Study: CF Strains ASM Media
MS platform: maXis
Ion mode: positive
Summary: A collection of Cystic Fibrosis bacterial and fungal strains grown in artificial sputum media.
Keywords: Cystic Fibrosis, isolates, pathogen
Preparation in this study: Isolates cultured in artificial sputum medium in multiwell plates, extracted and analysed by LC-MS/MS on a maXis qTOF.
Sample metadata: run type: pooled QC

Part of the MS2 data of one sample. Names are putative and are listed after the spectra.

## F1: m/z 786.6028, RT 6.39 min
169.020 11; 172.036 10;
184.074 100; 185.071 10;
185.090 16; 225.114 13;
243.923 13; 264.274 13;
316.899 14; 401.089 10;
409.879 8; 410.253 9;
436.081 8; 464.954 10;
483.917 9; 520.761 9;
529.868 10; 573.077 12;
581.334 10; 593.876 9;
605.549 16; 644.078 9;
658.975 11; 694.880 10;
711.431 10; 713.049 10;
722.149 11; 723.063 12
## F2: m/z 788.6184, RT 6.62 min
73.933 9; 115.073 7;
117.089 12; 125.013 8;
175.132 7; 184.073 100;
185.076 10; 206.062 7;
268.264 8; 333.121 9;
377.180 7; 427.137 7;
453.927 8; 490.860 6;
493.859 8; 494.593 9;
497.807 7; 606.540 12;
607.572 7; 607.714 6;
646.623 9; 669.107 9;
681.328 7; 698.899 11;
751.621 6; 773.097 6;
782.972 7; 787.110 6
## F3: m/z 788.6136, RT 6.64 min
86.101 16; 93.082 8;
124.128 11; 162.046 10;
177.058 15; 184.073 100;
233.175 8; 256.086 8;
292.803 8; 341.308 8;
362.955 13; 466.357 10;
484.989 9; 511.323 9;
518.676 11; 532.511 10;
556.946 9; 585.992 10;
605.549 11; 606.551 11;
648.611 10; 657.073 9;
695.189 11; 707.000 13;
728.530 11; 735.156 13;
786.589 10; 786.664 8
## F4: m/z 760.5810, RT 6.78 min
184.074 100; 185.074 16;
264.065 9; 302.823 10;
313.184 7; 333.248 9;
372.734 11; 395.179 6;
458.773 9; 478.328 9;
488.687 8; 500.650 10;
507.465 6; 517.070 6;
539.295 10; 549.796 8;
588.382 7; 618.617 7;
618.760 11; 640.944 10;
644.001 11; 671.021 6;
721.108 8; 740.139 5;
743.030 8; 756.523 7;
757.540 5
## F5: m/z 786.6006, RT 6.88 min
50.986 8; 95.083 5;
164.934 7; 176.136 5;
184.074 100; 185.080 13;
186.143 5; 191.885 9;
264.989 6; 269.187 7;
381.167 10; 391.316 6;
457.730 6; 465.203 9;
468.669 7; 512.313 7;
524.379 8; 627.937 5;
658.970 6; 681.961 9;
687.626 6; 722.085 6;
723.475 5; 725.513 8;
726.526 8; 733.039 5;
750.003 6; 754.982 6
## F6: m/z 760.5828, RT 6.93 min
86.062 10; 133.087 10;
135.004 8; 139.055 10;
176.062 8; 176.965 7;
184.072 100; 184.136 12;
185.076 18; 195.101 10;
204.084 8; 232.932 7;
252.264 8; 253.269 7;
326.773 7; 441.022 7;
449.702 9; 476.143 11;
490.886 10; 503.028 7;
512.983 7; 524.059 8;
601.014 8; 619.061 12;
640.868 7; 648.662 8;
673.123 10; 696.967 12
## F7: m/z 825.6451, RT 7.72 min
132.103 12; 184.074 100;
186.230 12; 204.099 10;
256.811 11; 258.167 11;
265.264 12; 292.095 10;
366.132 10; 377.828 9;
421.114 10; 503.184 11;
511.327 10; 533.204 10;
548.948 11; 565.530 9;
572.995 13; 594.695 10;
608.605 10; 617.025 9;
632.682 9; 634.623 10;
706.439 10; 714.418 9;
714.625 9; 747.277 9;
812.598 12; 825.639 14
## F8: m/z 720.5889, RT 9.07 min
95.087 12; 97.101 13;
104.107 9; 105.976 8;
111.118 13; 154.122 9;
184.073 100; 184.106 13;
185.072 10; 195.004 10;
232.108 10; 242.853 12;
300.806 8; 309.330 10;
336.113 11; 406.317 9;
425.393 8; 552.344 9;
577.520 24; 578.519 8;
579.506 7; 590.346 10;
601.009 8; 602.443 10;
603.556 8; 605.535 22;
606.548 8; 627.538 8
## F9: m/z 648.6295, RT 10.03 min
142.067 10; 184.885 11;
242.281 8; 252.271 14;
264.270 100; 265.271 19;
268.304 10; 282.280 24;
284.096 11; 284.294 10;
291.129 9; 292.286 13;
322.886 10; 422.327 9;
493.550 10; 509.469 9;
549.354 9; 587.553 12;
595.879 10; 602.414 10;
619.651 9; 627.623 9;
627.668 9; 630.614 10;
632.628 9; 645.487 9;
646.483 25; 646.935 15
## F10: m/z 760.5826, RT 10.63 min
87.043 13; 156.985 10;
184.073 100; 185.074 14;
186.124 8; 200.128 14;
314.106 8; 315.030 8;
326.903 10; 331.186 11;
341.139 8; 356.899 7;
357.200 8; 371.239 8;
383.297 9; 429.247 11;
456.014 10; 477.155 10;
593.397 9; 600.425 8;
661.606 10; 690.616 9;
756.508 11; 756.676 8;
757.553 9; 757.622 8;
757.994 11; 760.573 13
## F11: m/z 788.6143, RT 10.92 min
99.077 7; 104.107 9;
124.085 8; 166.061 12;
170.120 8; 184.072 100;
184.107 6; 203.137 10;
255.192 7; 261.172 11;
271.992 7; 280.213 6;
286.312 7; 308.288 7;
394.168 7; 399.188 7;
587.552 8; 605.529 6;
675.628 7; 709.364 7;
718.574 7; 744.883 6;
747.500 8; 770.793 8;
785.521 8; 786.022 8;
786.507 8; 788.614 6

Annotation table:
F1 (786.6028): Level 3: PC 36:2 | C44H84NO8P | [M+H]+.
Peaks: 172.036: C3H11NO5P+ | 184.074: C5H15NO4P+ | 225.114: C12H17O4+ | 605.549: C39H73O4+
F2 (788.6184): Fragments are those of a phosphatidylcholine. Mass fits PC 36:1, C44H86NO8P, as [M+H]+.
Peaks: 175.132: C9H19O3+ | 184.073: C5H15NO4P+ | 268.264: C17H34NO+
F3 (788.6136): phosphatidylcholine; PC 36:1; C44H86NO8P; [M+H]+. Sum composition; the individual chains are not resolved.
Peaks: 184.073: C5H15NO4P+ | 233.175: C12H25O4+ | 532.511: C35H66NO2+ | 605.549: C39H73O4+ | 648.611: C38H83NO4P+
F4 (760.5810): PC 34:1, C42H82NO8P, [M+H]+; phosphatidylcholine by its class-specific fragments.
Peaks: 184.074: C5H15NO4P+ | 478.328: C24H49NO6P+ | 618.617: C41H80NO2+
F5 (786.6006): phosphatidylcholine; PC 36:2; C44H84NO8P; [M+H]+.
Peaks: 184.074: C5H15NO4P+ | 269.187: C12H30O4P+
F6 (760.5828): Fragments are those of a phosphatidylcholine. Mass fits PC 34:1, C42H82NO8P, as [M+H]+.
Peaks: 139.055: C11H7+ | 184.072: C5H15NO4P+ | 195.101: C11H15O3+
F7 (825.6451): The ion is C45H91N2NaO7P+. Another ion of the same compound would help confirm this. (p = 0.91).
Peaks: 132.103: C6H14NO2+ | 258.167: C11H25NNaO4+ | 265.264: C17H33N2+ | 511.327: C25H49N2NaO5P+ | 825.639: precursor
F8 (720.5889): [M+H]+ of PC O-32:0, C40H82NO7P (rule-based lipid annotation).
Peaks: 97.101: C7H13+ | 104.107: C5H14NO+ | 111.118: C8H15+ | 154.122: C9H16NO+ | 184.073: C5H15NO4P+ | 195.004: C5H8O6P+ | 232.108: C10H19NO3P+ | 577.520: C37H69O4+ | 579.506: C33H72O5P+ | 606.548: C38H72NO4+
F9 (648.6295): [M+H]+ of Cer 18:1;O2/24:1, C42H81NO3 (rule-based lipid annotation). Double-bond positions are not determined.
Peaks: 252.271: C17H34N+ | 264.270: C18H34N+ | 282.280: C18H36NO+ | 284.294: C18H38NO+ | 630.614: C42H80NO2+
F10 (760.5826): Fragments are those of a phosphatidylcholine. Mass fits PC 34:1, C42H82NO8P, as [M+H]+. Sum composition; the individual chains are not resolved.
Peaks: 87.043: C4H7O2+ | 184.073: C5H15NO4P+ | 200.128: C10H18NO3+ | 331.186: C13H32O7P+ | 371.239: C27H31O+ | 383.297: C26H39O2+
F11 (788.6143): Fragments are those of a phosphatidylcholine. Mass fits PC 36:1, C44H86NO8P, as [M+H]+.
Peaks: 104.107: C5H14NO+ | 184.072: C5H15NO4P+ | 261.172: C13H25O5+ | 280.213: C13H30NO5+ | 286.312: C18H40NO+ | 718.574: C40H81NO7P+ | 788.614: precursor
